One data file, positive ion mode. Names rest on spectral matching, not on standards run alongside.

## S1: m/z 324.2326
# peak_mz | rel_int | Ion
55.0546 | 2 | C4H7+
57.0702 | 1 | C4H9+
67.0544 | 3 | C5H7+
69.0209 | 1 | 
69.0702 | 1 | C5H9+
81.0700 | 3 | C6H9+
159.0680 | 5 | C10H9NO+•
160.0760 | 6 | C10H10NO+
172.0759 | 8 | C11H10NO+
183.0667 | 3 | 
183.7826 | 1 | 
184.0757 | 10 | C12H10NO+
185.0837 | 4 | C12H11NO+•
186.0911 | 2 | C12H12NO+
198.0917 | 15 | C13H12NO+
199.0995 | 2 | C13H13NO+•
208.8834 | 1 | 
210.0918 | 2 | C14H12NO+
259.8959 | 4 | 
324.2323 | 100 | C22H30NO+ (precursor)
Assignment: Precursor ion composition C22H30NO+; no structure assigned. It comes off at 446 s.

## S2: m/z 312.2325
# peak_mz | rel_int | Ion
55.0545 | 1 | C4H7+
69.0699 | 1 | C5H9+
83.0857 | 1 | 
130.0656 | 1 | 
151.1118 | 1 | 
158.0597 | 1 | 
159.0679 | 24 | C10H9NO+•
160.0755 | 3 | C10H10NO+
172.0757 | 17 | C11H10NO+
184.0760 | 1 | C12H10NO+
186.0915 | 5 | C12H12NO+
198.0911 | 1 | C13H12NO+
200.1069 | 1 | C13H14NO+
207.1745 | 1 | 
312.2321 | 100 | C21H30NO+ (precursor)
Assignment: Likely formula C21H29NO ([M+H]+, ion C21H30NO+). Class: Quinolines and derivatives. It comes off at 433 s.
Ranked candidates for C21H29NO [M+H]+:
  2-(3'-(2'-hexylcyclopropyl)propyl)-4-hydroxyquinoline, CCCCCCC1CC1CCCc1cc(=O)c2ccccc2[nH]1, p=0.08
  CCCCCCCCCC=CCc1cc(=O)c2ccccc2[nH]1 (in silico), p=0.07
  none of these, p=0.85

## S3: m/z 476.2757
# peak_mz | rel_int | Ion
57.0702 | 6 | C4H9+
58.0542 | 2 | 
71.0856 | 3 | C5H11+
81.0699 | 2 | C6H9+
85.1011 | 3 | C6H13+
86.0218 | 2 | 
95.0854 | 3 | C7H11+
109.1011 | 2 | C8H13+
120.9664 | 11 | 
136.0055 | 2 | 
176.9923 | 4 | C3H7NaO5P+
195.0031 | 7 | C3H9NaO6P+
255.0199 | 2 | 
299.6963 | 2 | 
313.2734 | 27 | C19H37O3+
415.2201 | 10 | 
433.2323 | 29 | C19H39NaO7P+ (loss of C2H5N)
437.3705 | 2 | 
476.2746 | 100 | C21H44NNaO7P+ (precursor)
Assignment: Lipid LPE 16:0 (C21H44NO7P, [M+Na]+), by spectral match. Belongs to lysophosphatidylethanolamine. It comes off at 456 s.

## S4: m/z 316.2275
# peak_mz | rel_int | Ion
57.0701 | 6 | C4H9+
106.0867 | 6 | C4H12NO2+
158.0596 | 6 | C10H8NO+
159.0681 | 19 | C10H9NO+•
176.0707 | 12 | C10H10NO2+
251.8647 | 7 | 
316.2271 | 100 | C20H30NO2+ (precursor)
Assignment: The ion is C20H30NO2+. It comes off at 444 s.
Ranked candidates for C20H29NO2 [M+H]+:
  1-oxido-2-undecyl-1H-quinolin-1-ium-4-one, CCCCCCCCCCCC1=CC(=O)c2ccccc2[NH+]1[O-], p=0.14
  1-hydroxy-2-undecylquinolin-4-one, CCCCCCCCCCCc1cc(=O)c2ccccc2n1O, p=0.08
  5-(decoxymethyl)quinolin-8-ol, CCCCCCCCCCOCc1ccc(O)c2ncccc12, p=0.06
  none of these, p=0.72

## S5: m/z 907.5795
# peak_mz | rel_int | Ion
57.0702 | 11 | C4H9+
62.0603 | 12 | C2H8NO+
69.0698 | 3 | 
71.0858 | 6 | C5H11+
81.0699 | 3 | 
83.0855 | 3 | 
85.1012 | 4 | 
95.0856 | 5 | C7H11+
155.0109 | 6 | C3H8O5P+
198.0544 | 2 | 
199.1762 | 2 | 
225.0829 | 2 | 
239.1332 | 2 | 
282.2790 | 6 | C18H36NO+
313.2738 | 59 | C19H37O3+
422.3025 | 3 | 
439.0733 | 3 | 
454.2929 | 100 | C21H45NO7P+
460.2475 | 2 | 
907.5784 | 34 | C42H89N2O14P2+ (precursor)
Assignment: The ion is C42H89N2O14P2+. Class: Glycerophospholipids. It comes off at 457 s.

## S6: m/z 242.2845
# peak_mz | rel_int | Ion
53.0027 | 1 | 
57.0702 | 45 | C4H9+
71.0856 | 27 | C5H11+
85.1013 | 16 | C6H13+
95.0950 | 1 | 
108.9455 | 1 | 
131.9743 | 2 | 
144.0470 | 1 | 
177.9791 | 3 | 
201.2049 | 2 | 
242.2841 | 100 | C16H36N+ (precursor)
Assignment: The ion is C16H36N+. Class: Organonitrogen compounds. It comes off at 432 s.

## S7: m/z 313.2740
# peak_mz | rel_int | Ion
53.0026 | 1 | 
55.0546 | 5 | C4H7+
57.0338 | 16 | C3H5O+
57.0702 | 39 | C4H9+
67.0544 | 7 | C5H7+
69.0700 | 7 | C5H9+
71.0856 | 26 | C5H11+
81.0700 | 8 | C6H9+
83.0855 | 7 | C6H11+
85.1012 | 13 | C6H13+
89.0597 | 2 | 
93.0701 | 1 | 
95.0855 | 11 | C7H11+
97.1010 | 4 | C7H13+
99.1163 | 1 | 
103.0751 | 2 | C5H11O2+
109.1010 | 7 | C8H13+
123.1168 | 2 | C9H15+
239.2372 | 2 | C16H31O+ (loss of C3H6O2)
257.2480 | 3 | C16H33O2+ (loss of C3H4O)
275.2566 | 1 | 
313.2737 | 100 | C19H37O3+ (precursor)
Assignment: The ion is C19H37O3+. Class: Glycerolipids. May be an in-source fragment. It comes off at 449 s.

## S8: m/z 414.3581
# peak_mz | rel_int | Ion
55.0545 | 8 | C4H7+
57.0701 | 2 | 
67.0544 | 3 | C5H7+
69.0700 | 8 | C5H9+
70.0652 | 26 | C4H8N+
81.0698 | 4 | C6H9+
83.0855 | 5 | C6H11+
84.0809 | 4 | C5H10N+
88.0756 | 16 | C4H10NO+
95.0855 | 3 | C7H11+
97.1013 | 2 | 
109.1011 | 2 | 
114.0913 | 13 | C6H12NO+
132.1020 | 70 | C6H14NO2+
150.1123 | 4 | C6H16NO3+
218.9791 | 2 | 
309.2786 | 34 | C20H37O2+
414.3574 | 100 | C24H48NO4+ (precursor)
Assignment: The ion is C24H48NO4+. Class: Fatty Acyls. It comes off at 444 s.

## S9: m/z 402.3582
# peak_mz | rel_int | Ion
57.0702 | 17 | C4H9+
71.0857 | 8 | C5H11+
73.9590 | 5 | 
83.0853 | 5 | C6H11+
133.8758 | 6 | 
201.8813 | 6 | 
283.2635 | 100 | C18H35O2+
402.3578 | 69 | C23H48NO4+ (precursor)
Assignment: The ion is C23H48NO4+. It comes off at 441 s.
Ranked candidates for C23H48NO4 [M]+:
  2-hexadecanoyloxyethyl-bis(2-hydroxyethyl)-methylazanium, CCCCCCCCCCCCCCCC(=O)OCC[N+](C)(CCO)CCO, p=0.37
  none of these, p=0.63

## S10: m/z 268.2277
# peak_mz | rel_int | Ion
57.0704 | 2 | 
69.0701 | 3 | 
71.0493 | 4 | 
81.0701 | 5 | C6H9+
83.0856 | 3 | 
84.0809 | 5 | C5H10N+
86.0966 | 10 | C5H12N+
114.0914 | 3 | 
140.1435 | 8 | C9H18N+
170.1540 | 10 | C10H20NO+ (loss of C6H10O)
208.2063 | 3 | 
226.2166 | 100 | C14H28NO+ (loss of C2H2O)
268.2271 | 22 | C16H30NO2+ (precursor)
Assignment: The ion is C16H30NO2+. It comes off at 455 s.

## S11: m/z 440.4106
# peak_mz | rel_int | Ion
57.0702 | 8 | C4H9+
62.0603 | 6 | C2H8NO+
67.0544 | 3 | 
71.0857 | 9 | C5H11+
81.0702 | 5 | C6H9+
84.0807 | 3 | 
102.0915 | 11 | C5H12NO+
123.1168 | 4 | C9H15+
185.1539 | 100 | C11H21O2+
258.2608 | 3 | 
283.2638 | 10 | C18H35O2+
340.3215 | 13 | C21H42NO2+
423.2927 | 17 | 
438.1767 | 3 | 
440.4099 | 48 | C27H54NO3+ (precursor)
Assignment: Tentative composition C27H54NO3+. It comes off at 455 s.

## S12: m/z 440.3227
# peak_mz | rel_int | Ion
57.0702 | 6 | C4H9+
62.0604 | 5 | 
62.9605 | 3 | 
71.0857 | 8 | C5H11+
89.0599 | 5 | C4H9O2+
102.0916 | 6 | 
133.9014 | 3 | 
139.9875 | 3 | 
185.1537 | 100 | C11H21O2+
283.2648 | 10 | 
308.7485 | 4 | 
340.3206 | 11 | 
423.2942 | 21 | C21H43O8+ (loss of NH3)
440.3208 | 15 | C21H46NO8+ (precursor)
Assignment: The ion is C21H46NO8+. Class: Fatty Acyls. It comes off at 455 s.

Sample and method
Sample origin: Pseudomonas aeruginosa
Mass spectrometer: Q Exactive
Preparation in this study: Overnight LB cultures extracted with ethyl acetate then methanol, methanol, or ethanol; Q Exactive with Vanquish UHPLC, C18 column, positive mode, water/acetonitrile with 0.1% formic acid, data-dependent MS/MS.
Medium: Lysogeny Broth (LB)
Health: cystic fibrosis clinical isolate
Extract: ethyl acetate then methanol
Material: culture
Strain: isolate VVP39
Study: P aeruginosa specialized metabolome
MassIVE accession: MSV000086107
